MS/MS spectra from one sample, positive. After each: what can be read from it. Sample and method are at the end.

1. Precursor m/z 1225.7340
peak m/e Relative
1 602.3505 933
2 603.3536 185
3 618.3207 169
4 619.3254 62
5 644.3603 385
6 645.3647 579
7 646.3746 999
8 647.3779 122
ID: Unassigned. Eluted at 5.2 min.

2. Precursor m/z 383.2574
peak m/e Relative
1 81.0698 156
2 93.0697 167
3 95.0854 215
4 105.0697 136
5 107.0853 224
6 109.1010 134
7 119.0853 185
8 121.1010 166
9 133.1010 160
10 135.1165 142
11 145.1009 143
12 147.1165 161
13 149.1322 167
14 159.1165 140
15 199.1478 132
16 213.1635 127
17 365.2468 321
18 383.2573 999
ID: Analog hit: 9-acetyl-17-hydroxy-10,14-dimethyl-20-oxahexacyclo[11.9.0.0<2,10>.0<4,9>.0<14, 19>.0<19,21>]docosane | CC(=O)C12CCCCC1CC1C3CC4OC45CC(O)CCC5(C)C3CCC12C | [M+H-H2O]+ | delta +13.9793 | +O -H2. Ion formula C25H35O3+. The formula is firmer than the structure. Eluted at 5.1 min.
Assigned peaks: 383.2573 C25H35O3+ (precursor); 365.2468 C25H33O2+ loss of H2O; 213.1635 C16H21+ loss of C9H14O3; 199.1478 C15H19+ loss of C10H16O3; 159.1165 C12H15+; 149.1322 C11H17+; 147.1165 C11H15+; 145.1009 C11H13+; 135.1165 C10H15+; 133.1010 C10H13+; 121.1010 C9H13+; 119.0853 C9H11+; 109.1010 C8H13+; 107.0853 C8H11+; 105.0697 C8H9+; 95.0854 C7H11+; 93.0697 C7H9+; 81.0698 C6H9+

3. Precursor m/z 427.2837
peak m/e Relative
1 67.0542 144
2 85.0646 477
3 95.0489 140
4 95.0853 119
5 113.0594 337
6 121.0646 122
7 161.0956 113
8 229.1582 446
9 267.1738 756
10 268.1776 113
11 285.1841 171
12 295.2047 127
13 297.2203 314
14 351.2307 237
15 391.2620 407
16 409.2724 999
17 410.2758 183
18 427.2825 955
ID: Ion formula C27H39O4+; adduct and structure open. Likely class: Steroids and steroid derivatives. Confidence 0.99. Eluted at 5.1 min.
Assigned peaks: 427.2825 C27H39O4+ (precursor); 409.2724 C27H37O3+ loss of H2O; 391.2620 C27H35O2+ loss of 2 H2O; 351.2307 C24H31O2+ loss of C3H8O2; 297.2203 C21H29O+ loss of C6H10O3; 295.2047 C21H27O+ loss of C6H12O3; 285.1841 C19H25O2+ loss of C8H14O2; 267.1738 C19H23O+ loss of C8H16O3; 229.1582 C16H21O+ loss of C11H18O3; 161.0956 C11H13O+; 121.0646 C8H9O+; 113.0594 C6H9O2+; 95.0853 C7H11+; 95.0489 C6H7O+; 85.0646 C5H9O+; 67.0542 C5H7+

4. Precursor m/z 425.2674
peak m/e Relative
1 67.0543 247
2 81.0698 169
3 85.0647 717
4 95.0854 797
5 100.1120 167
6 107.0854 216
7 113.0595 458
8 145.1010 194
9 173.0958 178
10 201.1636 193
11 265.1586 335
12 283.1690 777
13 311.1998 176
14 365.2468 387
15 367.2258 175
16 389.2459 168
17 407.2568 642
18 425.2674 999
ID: Formula only (level 4): ion C27H37O4+; adduct uncertain. Eluted at 4.9 min.
Assigned peaks: 425.2674 C27H37O4+ (precursor); 407.2568 C27H35O3+ loss of H2O; 389.2459 C27H33O2+ loss of 2 H2O; 367.2258 C24H31O3+ loss of C3H6O; 365.2468 C25H33O2+ loss of C2H4O2; 311.1998 C21H27O2+ loss of C6H10O2; 283.1690 C19H23O2+ loss of C8H14O2; 265.1586 C19H21O+ loss of C8H16O3; 201.1636 C15H21+; 173.0958 C12H13O+; 145.1010 C11H13+; 113.0595 C6H9O2+; 107.0854 C8H11+; 95.0854 C7H11+; 85.0647 C5H9O+; 81.0698 C6H9+; 67.0543 C5H7+

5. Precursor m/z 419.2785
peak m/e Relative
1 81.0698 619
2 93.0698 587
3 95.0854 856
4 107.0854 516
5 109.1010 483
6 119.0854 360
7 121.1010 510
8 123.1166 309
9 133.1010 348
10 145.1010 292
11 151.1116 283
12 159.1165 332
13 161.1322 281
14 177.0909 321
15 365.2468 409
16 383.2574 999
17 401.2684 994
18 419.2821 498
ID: C25H39O5+; most likely C25H38O5 as [M+H]+. No structure assigned. Confidence 0.87. Eluted at 4.9 min.
Assigned peaks: 419.2821 C25H39O5+ (precursor); 401.2684 C25H37O4+ loss of H2O; 383.2574 C25H35O3+ loss of 2 H2O; 365.2468 C25H33O2+ loss of 3 H2O; 177.0909 C11H13O2+; 161.1322 C12H17+; 159.1165 C12H15+; 151.1116 C10H15O+; 145.1010 C11H13+; 133.1010 C10H13+; 123.1166 C9H15+; 121.1010 C9H13+; 119.0854 C9H11+; 109.1010 C8H13+; 107.0854 C8H11+; 95.0854 C7H11+; 93.0698 C7H9+; 81.0698 C6H9+

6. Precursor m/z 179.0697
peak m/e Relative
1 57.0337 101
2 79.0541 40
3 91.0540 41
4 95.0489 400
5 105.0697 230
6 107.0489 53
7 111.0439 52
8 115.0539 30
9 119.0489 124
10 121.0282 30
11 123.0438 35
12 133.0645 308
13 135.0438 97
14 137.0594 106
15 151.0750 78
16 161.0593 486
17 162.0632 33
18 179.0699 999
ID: C10H11O3+; most likely C10H10O3 as [M+H]+. No structure assigned. Confidence 0.86. Eluted at 5.3 min.
Assigned peaks: 179.0699 C10H11O3+ (precursor); 161.0593 C10H9O2+ loss of H2O; 151.0750 C9H11O2+ loss of CO; 137.0594 C8H9O2+ loss of C2H2O; 135.0438 C8H7O2+ loss of C2H4O; 133.0645 C9H9O+ loss of CH2O2; 123.0438 C7H7O2+ loss of C3H4O; 121.0282 C7H5O2+ loss of C3H6O; 119.0489 C8H7O+ loss of C2H4O2; 115.0539 C9H7+ loss of CH2O2 + H2O; 111.0439 C6H7O2+ loss of C4H4O; 107.0489 C7H7O+ loss of C3H4O2; 105.0697 C8H9+ loss of C2H2O3; 95.0489 C6H7O+ loss of C4H4O2; 91.0540 C7H7+ loss of C3H4O3; 79.0541 C6H7+ loss of C4H4O3; 57.0337 C3H5O+ loss of C7H6O2

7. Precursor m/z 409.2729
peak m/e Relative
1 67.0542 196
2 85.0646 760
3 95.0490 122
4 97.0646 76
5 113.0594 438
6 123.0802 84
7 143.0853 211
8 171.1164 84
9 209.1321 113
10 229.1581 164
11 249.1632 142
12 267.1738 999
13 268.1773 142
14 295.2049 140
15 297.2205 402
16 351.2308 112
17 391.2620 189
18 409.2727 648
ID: Ion formula probably C27H37O3+. Confidence 0.55. Eluted at 5.2 min.
Assigned peaks: 409.2727 C27H37O3+ (precursor); 391.2620 C27H35O2+ loss of H2O; 351.2308 C24H31O2+ loss of C3H6O; 297.2205 C21H29O+ loss of C6H8O2; 295.2049 C21H27O+ loss of C6H10O2; 267.1738 C19H23O+ loss of C8H14O2; 249.1632 C19H21+ loss of C8H16O3; 229.1581 C16H21O+ loss of C11H16O2; 209.1321 C16H17+; 171.1164 C13H15+; 143.0853 C11H11+; 123.0802 C8H11O+; 113.0594 C6H9O2+; 97.0646 C6H9O+; 95.0490 C6H7O+; 85.0646 C5H9O+; 67.0542 C5H7+

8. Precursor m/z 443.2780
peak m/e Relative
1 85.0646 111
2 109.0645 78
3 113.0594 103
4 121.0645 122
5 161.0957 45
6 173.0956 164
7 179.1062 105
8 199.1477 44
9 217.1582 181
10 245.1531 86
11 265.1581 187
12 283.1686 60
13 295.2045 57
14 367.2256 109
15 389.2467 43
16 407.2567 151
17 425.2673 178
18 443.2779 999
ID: Ion formula C27H39O5+; adduct and structure open. Confidence 1.00. Eluted at 5.1 min.
Assigned peaks: 443.2779 C27H39O5+ (precursor); 425.2673 C27H37O4+ loss of H2O; 407.2567 C27H35O3+ loss of 2 H2O; 389.2467 C27H33O2+ loss of 3 H2O; 367.2256 C24H31O3+ loss of C3H8O2; 295.2045 C21H27O+ loss of C6H12O4; 283.1686 C19H23O2+ loss of C8H16O3; 265.1581 C19H21O+ loss of C8H18O4; 245.1531 C16H21O2+ loss of C11H18O3; 217.1582 C15H21O+; 199.1477 C15H19+; 179.1062 C11H15O2+; 173.0956 C12H13O+; 161.0957 C11H13O+; 121.0645 C8H9O+; 113.0594 C6H9O2+; 109.0645 C7H9O+; 85.0646 C5H9O+

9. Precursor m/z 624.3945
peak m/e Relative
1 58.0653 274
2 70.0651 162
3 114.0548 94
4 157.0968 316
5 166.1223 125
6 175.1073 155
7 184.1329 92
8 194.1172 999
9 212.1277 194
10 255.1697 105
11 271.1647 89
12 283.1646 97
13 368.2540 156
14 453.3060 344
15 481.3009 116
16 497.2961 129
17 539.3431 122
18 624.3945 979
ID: C31H54N5O8+; most likely C31H53N5O8 as [M+H]+. No structure assigned. Likely class: Peptidomimetics. Confidence 0.99. Eluted at 5.0 min.
Assigned peaks: 624.3945 C31H54N5O8+ (precursor); 539.3431 C27H47N4O7+ loss of C4H7NO; 497.2961 C24H41N4O7+ loss of C7H13NO; 481.3009 C24H41N4O6+ loss of C7H13NO2; 453.3060 C23H41N4O5+ loss of C8H13NO3; 368.2540 C19H34N3O4+; 283.1646 C14H23N2O4+; 271.1647 C13H23N2O4+; 255.1697 C13H23N2O3+; 212.1277 C11H18NO3+; 194.1172 C11H16NO2+; 184.1329 C10H18NO2+; 175.1073 C7H15N2O3+; 166.1223 C10H16NO+; 157.0968 C7H13N2O2+; 114.0548 C5H8NO2+; 70.0651 C4H8N+; 58.0653 C3H8N+

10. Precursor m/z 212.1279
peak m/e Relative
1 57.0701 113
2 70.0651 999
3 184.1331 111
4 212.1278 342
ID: Ion formula C11H18NO3+; adduct and structure open. May be an in-source fragment. Confidence 0.99. Eluted at 4.8 min.
Assigned peaks: 212.1278 C11H18NO3+ (precursor); 184.1331 C10H18NO2+ loss of CO; 70.0651 C4H8N+ loss of C7H10O3; 57.0701 C4H9+ loss of C7H9NO3

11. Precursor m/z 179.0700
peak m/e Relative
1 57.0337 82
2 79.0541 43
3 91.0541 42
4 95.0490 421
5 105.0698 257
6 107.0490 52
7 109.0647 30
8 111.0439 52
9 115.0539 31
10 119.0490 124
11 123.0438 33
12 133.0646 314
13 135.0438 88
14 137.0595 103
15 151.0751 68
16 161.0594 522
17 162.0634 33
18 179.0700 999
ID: C10H11O3+; most likely C10H10O3 as [M+H]+. No structure assigned. Confidence 0.87. Eluted at 4.9 min.
Assigned peaks: 179.0700 C10H11O3+ (precursor); 161.0594 C10H9O2+ loss of H2O; 151.0751 C9H11O2+ loss of CO; 137.0595 C8H9O2+ loss of C2H2O; 135.0438 C8H7O2+ loss of C2H4O; 133.0646 C9H9O+ loss of CH2O2; 123.0438 C7H7O2+ loss of C3H4O; 119.0490 C8H7O+ loss of C2H4O2; 115.0539 C9H7+ loss of CH2O2 + H2O; 111.0439 C6H7O2+ loss of C4H4O; 109.0647 C7H9O+ loss of C3H2O2; 107.0490 C7H7O+ loss of C3H4O2; 105.0698 C8H9+ loss of C2H2O3; 95.0490 C6H7O+ loss of C4H4O2; 91.0541 C7H7+ loss of C3H4O3; 79.0541 C6H7+ loss of C4H4O3; 57.0337 C3H5O+ loss of C7H6O2

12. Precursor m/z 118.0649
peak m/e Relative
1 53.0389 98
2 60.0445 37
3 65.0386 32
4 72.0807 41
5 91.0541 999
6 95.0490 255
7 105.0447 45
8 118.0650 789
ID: Ion formula C8H8N+; adduct and structure open. Confidence 1.00. Eluted at 4.9 min.
Assigned peaks: 118.0650 C8H8N+ (precursor); 91.0541 C7H7+ loss of HCN; 53.0389 C4H5+ loss of C4H3N

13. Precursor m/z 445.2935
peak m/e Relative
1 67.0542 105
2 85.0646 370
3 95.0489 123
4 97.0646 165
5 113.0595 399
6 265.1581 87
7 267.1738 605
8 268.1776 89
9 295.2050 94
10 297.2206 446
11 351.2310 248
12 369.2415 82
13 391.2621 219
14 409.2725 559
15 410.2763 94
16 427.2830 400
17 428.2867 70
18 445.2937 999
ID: Ion formula C27H41O5+; adduct and structure open. Confidence 1.00. Eluted at 5.2 min.
Assigned peaks: 445.2937 C27H41O5+ (precursor); 427.2830 C27H39O4+ loss of H2O; 409.2725 C27H37O3+ loss of 2 H2O; 391.2621 C27H35O2+ loss of 3 H2O; 369.2415 C24H33O3+ loss of C3H8O2; 351.2310 C24H31O2+ loss of C3H10O3; 297.2206 C21H29O+ loss of C6H12O4; 295.2050 C21H27O+ loss of C6H14O4; 267.1738 C19H23O+ loss of C8H18O4; 113.0595 C6H9O2+; 97.0646 C6H9O+; 95.0489 C6H7O+; 85.0646 C5H9O+; 67.0542 C5H7+

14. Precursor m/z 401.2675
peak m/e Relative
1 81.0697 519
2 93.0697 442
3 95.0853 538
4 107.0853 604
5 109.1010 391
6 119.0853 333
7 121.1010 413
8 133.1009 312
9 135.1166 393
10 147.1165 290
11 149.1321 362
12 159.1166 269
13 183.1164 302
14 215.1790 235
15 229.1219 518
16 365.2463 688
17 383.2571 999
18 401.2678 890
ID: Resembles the [M+H-H2O]+ spectrum of terpestacin (CC1=CCC2(C)C(=O)C(O)=C(C(C)CO)C2CC=C(C)C(O)CCC(C)=CCC1, m/z 385.2737); the precursor differs by +O. That gives C25H37O4+. Likely change: an extra oxygen (hydroxylated or oxidized form). The link is tentative. Eluted at 5.1 min.
Assigned peaks: 401.2678 C25H37O4+ (precursor); 383.2571 C25H35O3+ loss of H2O; 365.2463 C25H33O2+ loss of 2 H2O; 229.1219 C15H17O2+ loss of C10H20O2; 215.1790 C16H23+ loss of C9H14O4; 159.1166 C12H15+; 149.1321 C11H17+; 147.1165 C11H15+; 135.1166 C10H15+; 133.1009 C10H13+; 121.1010 C9H13+; 119.0853 C9H11+; 109.1010 C8H13+; 107.0853 C8H11+; 95.0853 C7H11+; 93.0697 C7H9+; 81.0697 C6H9+

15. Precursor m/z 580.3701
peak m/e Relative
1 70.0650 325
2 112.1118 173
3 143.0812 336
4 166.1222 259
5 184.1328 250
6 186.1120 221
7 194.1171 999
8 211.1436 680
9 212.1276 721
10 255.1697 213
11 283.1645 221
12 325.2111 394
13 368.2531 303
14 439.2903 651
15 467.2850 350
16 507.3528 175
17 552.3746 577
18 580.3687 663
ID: C29H50N5O7+; most likely C29H49N5O7 as [M+H]+. No structure assigned. Likely class: Peptidomimetics. Confidence 1.00. Eluted at 5.0 min.
Assigned peaks: 580.3687 C29H50N5O7+ (precursor); 552.3746 C28H50N5O6+ loss of CO; 507.3528 C27H47N4O5+ loss of C2H3NO2; 467.2850 C23H39N4O6+ loss of C6H11NO; 439.2903 C22H39N4O5+ loss of C7H11NO2; 368.2531 C19H34N3O4+; 325.2111 C17H29N2O4+; 283.1645 C14H23N2O4+; 255.1697 C13H23N2O3+; 212.1276 C11H18NO3+; 211.1436 C11H19N2O2+; 194.1171 C11H16NO2+; 186.1120 C9H16NO3+; 184.1328 C10H18NO2+; 166.1222 C10H16NO+; 143.0812 C6H11N2O2+; 112.1118 C7H14N+; 70.0650 C4H8N+

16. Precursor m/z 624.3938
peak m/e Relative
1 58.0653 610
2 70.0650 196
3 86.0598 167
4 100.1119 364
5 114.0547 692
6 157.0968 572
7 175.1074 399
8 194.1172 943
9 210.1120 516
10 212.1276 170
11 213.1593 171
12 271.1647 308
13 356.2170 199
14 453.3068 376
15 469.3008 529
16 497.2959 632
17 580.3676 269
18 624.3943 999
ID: C31H54N5O8+; most likely C31H53N5O8 as [M+H]+. No structure assigned. Likely class: Peptidomimetics. Confidence 0.99. Eluted at 5.2 min.
Assigned peaks: 624.3943 C31H54N5O8+ (precursor); 580.3676 C29H50N5O7+ loss of C2H4O; 497.2959 C24H41N4O7+ loss of C7H13NO; 469.3008 C23H41N4O6+ loss of C8H13NO2; 453.3068 C23H41N4O5+ loss of C8H13NO3; 356.2170 C17H30N3O5+; 271.1647 C13H23N2O4+; 213.1593 C11H21N2O2+; 212.1276 C11H18NO3+; 210.1120 C11H16NO3+; 194.1172 C11H16NO2+; 175.1074 C7H15N2O3+; 157.0968 C7H13N2O2+; 114.0547 C5H8NO2+; 100.1119 C6H14N+; 86.0598 C4H8NO+; 70.0650 C4H8N+; 58.0653 C3H8N+

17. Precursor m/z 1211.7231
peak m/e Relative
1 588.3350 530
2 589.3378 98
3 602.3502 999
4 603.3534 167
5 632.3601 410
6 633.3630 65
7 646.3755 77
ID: No annotation. Eluted at 5.1 min.

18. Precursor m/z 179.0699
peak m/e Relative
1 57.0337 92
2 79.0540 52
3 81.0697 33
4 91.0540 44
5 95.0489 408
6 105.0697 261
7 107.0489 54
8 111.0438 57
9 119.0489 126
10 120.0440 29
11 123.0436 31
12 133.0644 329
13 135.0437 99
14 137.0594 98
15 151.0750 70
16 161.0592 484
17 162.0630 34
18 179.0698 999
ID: C10H11O3+; most likely C10H10O3 as [M+H]+. No structure assigned. Confidence 0.87. Eluted at 5.1 min.
Assigned peaks: 179.0698 C10H11O3+ (precursor); 161.0592 C10H9O2+ loss of H2O; 151.0750 C9H11O2+ loss of CO; 137.0594 C8H9O2+ loss of C2H2O; 135.0437 C8H7O2+ loss of C2H4O; 133.0644 C9H9O+ loss of CH2O2; 123.0436 C7H7O2+ loss of C3H4O; 119.0489 C8H7O+ loss of C2H4O2; 111.0438 C6H7O2+ loss of C4H4O; 107.0489 C7H7O+ loss of C3H4O2; 105.0697 C8H9+ loss of C2H2O3; 95.0489 C6H7O+ loss of C4H4O2; 91.0540 C7H7+ loss of C3H4O3; 81.0697 C6H9+ loss of C4H2O3; 79.0540 C6H7+ loss of C4H4O3; 57.0337 C3H5O+ loss of C7H6O2

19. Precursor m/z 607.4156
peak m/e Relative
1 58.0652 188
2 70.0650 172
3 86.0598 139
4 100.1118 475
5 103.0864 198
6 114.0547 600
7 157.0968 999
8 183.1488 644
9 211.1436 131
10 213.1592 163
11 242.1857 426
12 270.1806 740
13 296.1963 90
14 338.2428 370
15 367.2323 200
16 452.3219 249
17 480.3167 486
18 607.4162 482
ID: C31H55N6O6+; most likely C31H54N6O6 as [M+H]+. No structure assigned. Confidence 0.99. Eluted at 5.2 min.
Assigned peaks: 607.4162 C31H55N6O6+ (precursor); 480.3167 C24H42N5O5+ loss of C7H13NO; 452.3219 C23H42N5O4+ loss of C8H13NO2; 367.2323 C18H31N4O4+; 338.2428 C18H32N3O3+; 296.1963 C15H26N3O3+; 270.1806 C13H24N3O3+; 242.1857 C12H24N3O2+; 213.1592 C11H21N2O2+; 211.1436 C11H19N2O2+; 183.1488 C10H19N2O+; 157.0968 C7H13N2O2+; 114.0547 C5H8NO2+; 103.0864 C4H11N2O+; 100.1118 C6H14N+; 86.0598 C4H8NO+; 70.0650 C4H8N+; 58.0652 C3H8N+

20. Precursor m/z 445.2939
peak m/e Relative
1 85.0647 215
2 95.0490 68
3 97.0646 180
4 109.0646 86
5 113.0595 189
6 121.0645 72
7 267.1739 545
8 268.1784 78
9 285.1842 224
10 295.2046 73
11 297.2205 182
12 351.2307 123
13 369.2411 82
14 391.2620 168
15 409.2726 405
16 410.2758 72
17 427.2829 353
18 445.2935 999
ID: Ion formula C27H41O5+; adduct and structure open. Confidence 1.00. Eluted at 5.0 min.
Assigned peaks: 445.2935 C27H41O5+ (precursor); 427.2829 C27H39O4+ loss of H2O; 409.2726 C27H37O3+ loss of 2 H2O; 391.2620 C27H35O2+ loss of 3 H2O; 369.2411 C24H33O3+ loss of C3H8O2; 351.2307 C24H31O2+ loss of C3H10O3; 297.2205 C21H29O+ loss of C6H12O4; 295.2046 C21H27O+ loss of C6H14O4; 285.1842 C19H25O2+ loss of C8H16O3; 267.1739 C19H23O+ loss of C8H18O4; 121.0645 C8H9O+; 113.0595 C6H9O2+; 109.0646 C7H9O+; 97.0646 C6H9O+; 95.0490 C6H7O+; 85.0647 C5H9O+

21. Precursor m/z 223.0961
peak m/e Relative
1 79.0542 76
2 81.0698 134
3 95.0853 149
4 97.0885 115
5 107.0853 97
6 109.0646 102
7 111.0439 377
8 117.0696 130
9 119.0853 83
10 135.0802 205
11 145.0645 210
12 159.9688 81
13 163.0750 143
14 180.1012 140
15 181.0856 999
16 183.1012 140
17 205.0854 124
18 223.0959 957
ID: Ion formula C12H15O4+; adduct and structure open. Confidence 1.00. Eluted at 5.1 min.
Assigned peaks: 223.0959 C12H15O4+ (precursor); 205.0854 C12H13O3+ loss of H2O; 181.0856 C10H13O3+ loss of C2H2O; 163.0750 C10H11O2+ loss of C2H4O2; 145.0645 C10H9O+ loss of C2H6O3; 135.0802 C9H11O+ loss of C3H4O3; 119.0853 C9H11+ loss of C3H4O4; 117.0696 C9H9+ loss of C3H6O4; 111.0439 C6H7O2+ loss of C6H8O2; 109.0646 C7H9O+ loss of C5H6O3; 107.0853 C8H11+ loss of C4H4O4; 95.0853 C7H11+ loss of C5H4O4; 81.0698 C6H9+ loss of C6H6O4; 79.0542 C6H7+ loss of C6H8O4

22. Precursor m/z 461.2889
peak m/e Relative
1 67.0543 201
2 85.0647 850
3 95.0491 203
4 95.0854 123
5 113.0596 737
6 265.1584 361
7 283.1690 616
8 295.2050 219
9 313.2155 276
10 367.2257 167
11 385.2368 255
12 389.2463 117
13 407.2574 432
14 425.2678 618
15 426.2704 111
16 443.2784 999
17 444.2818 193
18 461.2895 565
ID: Ion formula C27H41O6+; adduct and structure open. Confidence 1.00. Eluted at 4.9 min.
Assigned peaks: 461.2895 C27H41O6+ (precursor); 443.2784 C27H39O5+ loss of H2O; 425.2678 C27H37O4+ loss of 2 H2O; 407.2574 C27H35O3+ loss of 3 H2O; 389.2463 C27H33O2+ loss of H8O4; 385.2368 C24H33O4+ loss of C3H8O2; 367.2257 C24H31O3+ loss of C3H10O3; 313.2155 C21H29O2+ loss of C6H12O4; 295.2050 C21H27O+ loss of C6H14O5; 283.1690 C19H23O2+ loss of C8H18O4; 113.0596 C6H9O2+; 95.0854 C7H11+; 95.0491 C6H7O+; 85.0647 C5H9O+; 67.0543 C5H7+

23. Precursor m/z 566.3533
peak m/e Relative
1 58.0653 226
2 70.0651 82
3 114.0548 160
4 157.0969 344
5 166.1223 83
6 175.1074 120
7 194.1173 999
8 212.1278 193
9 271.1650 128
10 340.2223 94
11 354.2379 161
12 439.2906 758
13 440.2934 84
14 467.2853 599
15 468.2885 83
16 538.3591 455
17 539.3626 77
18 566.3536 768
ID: Ion formula C28H48N5O7+; adduct and structure open. Likely class: Peptidomimetics. Confidence 1.00. Eluted at 4.9 min.
Assigned peaks: 566.3536 C28H48N5O7+ (precursor); 538.3591 C27H48N5O6+ loss of CO; 467.2853 C23H39N4O6+ loss of C5H9NO; 439.2906 C22H39N4O5+ loss of C6H9NO2; 354.2379 C18H32N3O4+; 340.2223 C17H30N3O4+; 271.1650 C13H23N2O4+; 212.1278 C11H18NO3+; 194.1173 C11H16NO2+; 175.1074 C7H15N2O3+; 166.1223 C10H16NO+; 157.0969 C7H13N2O2+; 114.0548 C5H8NO2+; 70.0651 C4H8N+; 58.0653 C3H8N+

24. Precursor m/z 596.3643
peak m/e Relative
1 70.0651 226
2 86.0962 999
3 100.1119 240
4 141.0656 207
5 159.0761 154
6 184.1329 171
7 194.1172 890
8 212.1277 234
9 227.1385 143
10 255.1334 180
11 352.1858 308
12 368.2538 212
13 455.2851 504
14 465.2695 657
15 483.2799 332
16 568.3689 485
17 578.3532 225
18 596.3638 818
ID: C29H50N5O8+; most likely C29H49N5O8 as [M+H]+. No structure assigned. Likely class: Peptidomimetics. Confidence 0.99. Eluted at 5.0 min.
Ranked candidates for C29H49N5O8 [M+H]+: CCC(C)C1NC(=O)C2CCCN2C(=O)C(CC(C)C)OC(=O)CCNC(=O)C(CO)NC(=O)C(C(C)C)N(C)C1=O (in silico) (0.07); CCC(C)C1NC(=O)C2CCCN2C(=O)C(C(C)CC)OC(=O)CCNC(=O)C(CO)NC(=O)C(C(C)C)N(C)C1=O (in silico) (0.05); not listed (0.88)
Assigned peaks: 596.3638 C29H50N5O8+ (precursor); 578.3532 C29H48N5O7+ loss of H2O; 568.3689 C28H50N5O7+ loss of CO; 483.2799 C23H39N4O7+ loss of C6H11NO; 465.2695 C23H37N4O6+ loss of C6H13NO2; 455.2851 C22H39N4O6+ loss of C7H11NO2; 368.2538 C19H34N3O4+; 352.1858 C17H26N3O5+; 255.1334 C12H19N2O4+; 227.1385 C11H19N2O3+; 212.1277 C11H18NO3+; 194.1172 C11H16NO2+; 184.1329 C10H18NO2+; 159.0761 C6H11N2O3+; 141.0656 C6H9N2O2+; 100.1119 C6H14N+; 86.0962 C5H12N+; 70.0651 C4H8N+

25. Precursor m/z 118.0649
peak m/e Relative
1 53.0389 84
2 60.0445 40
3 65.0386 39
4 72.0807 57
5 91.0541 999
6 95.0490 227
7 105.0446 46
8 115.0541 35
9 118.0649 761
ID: Ion formula C8H8N+; adduct and structure open. Confidence 1.00. Eluted at 5.1 min.
Assigned peaks: 118.0649 C8H8N+ (precursor); 91.0541 C7H7+ loss of HCN; 53.0389 C4H5+ loss of C4H3N

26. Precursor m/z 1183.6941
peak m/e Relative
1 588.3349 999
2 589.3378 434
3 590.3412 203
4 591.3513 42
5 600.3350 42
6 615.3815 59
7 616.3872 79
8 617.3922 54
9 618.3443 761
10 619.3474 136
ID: Not annotated. Eluted at 5.0 min.

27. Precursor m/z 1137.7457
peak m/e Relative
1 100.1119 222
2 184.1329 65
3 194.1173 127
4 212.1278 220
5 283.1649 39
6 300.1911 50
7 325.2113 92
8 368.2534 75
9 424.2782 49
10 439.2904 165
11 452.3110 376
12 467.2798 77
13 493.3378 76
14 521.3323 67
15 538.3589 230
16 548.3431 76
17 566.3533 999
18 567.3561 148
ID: No annotation. Eluted at 4.9 min.

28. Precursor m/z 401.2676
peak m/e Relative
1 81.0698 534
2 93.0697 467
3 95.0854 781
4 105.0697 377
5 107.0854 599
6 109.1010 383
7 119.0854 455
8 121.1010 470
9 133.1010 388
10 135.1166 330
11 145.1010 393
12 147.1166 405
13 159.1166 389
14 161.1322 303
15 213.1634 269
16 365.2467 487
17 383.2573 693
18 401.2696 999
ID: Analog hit: terpestacin | CC1=CCC2(C)C(=O)C(=O)C(=C(C)CO)C2CCC(C)C(O)CCC(C)=CCC1 | [M+H]+ | delta -2.0157 | -H2. Formula C25H36O4, [M+H]+. Likely change: two fewer hydrogens (one more ring or double bond). The scaffold is a hypothesis. Eluted at 4.9 min.
Assigned peaks: 401.2696 C25H37O4+ (precursor); 383.2573 C25H35O3+ loss of H2O; 365.2467 C25H33O2+ loss of 2 H2O; 161.1322 C12H17+; 159.1166 C12H15+; 147.1166 C11H15+; 145.1010 C11H13+; 135.1166 C10H15+; 133.1010 C10H13+; 121.1010 C9H13+; 119.0854 C9H11+; 109.1010 C8H13+; 107.0854 C8H11+; 105.0697 C8H9+; 95.0854 C7H11+; 93.0697 C7H9+; 81.0698 C6H9+

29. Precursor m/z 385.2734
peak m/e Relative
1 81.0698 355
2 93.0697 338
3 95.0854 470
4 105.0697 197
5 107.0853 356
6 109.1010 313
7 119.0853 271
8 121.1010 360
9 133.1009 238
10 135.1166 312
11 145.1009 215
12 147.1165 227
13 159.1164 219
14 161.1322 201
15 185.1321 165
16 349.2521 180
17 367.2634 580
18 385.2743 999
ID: Ion formula C25H37O3+; adduct and structure open. Confidence 1.00. Eluted at 5.1 min.
Assigned peaks: 385.2743 C25H37O3+ (precursor); 367.2634 C25H35O2+ loss of H2O; 349.2521 C25H33O+ loss of 2 H2O; 185.1321 C14H17+; 161.1322 C12H17+; 159.1164 C12H15+; 147.1165 C11H15+; 145.1009 C11H13+; 135.1166 C10H15+; 133.1009 C10H13+; 121.1010 C9H13+; 119.0853 C9H11+; 109.1010 C8H13+; 107.0853 C8H11+; 105.0697 C8H9+; 95.0854 C7H11+; 93.0697 C7H9+; 81.0698 C6H9+

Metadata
Species: Alternaria
Acquired on: Q Exactive
Preparation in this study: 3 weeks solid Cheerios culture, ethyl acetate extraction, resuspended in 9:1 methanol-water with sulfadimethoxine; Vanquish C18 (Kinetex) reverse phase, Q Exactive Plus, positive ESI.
Extract: ethyl acetate
Material: fungal culture extract
Method: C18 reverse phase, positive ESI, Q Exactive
Time: 3 weeks
Study: Chemical and Genetic Fungal Diversity
Keywords: LCMS, ALTERNARIA
Repository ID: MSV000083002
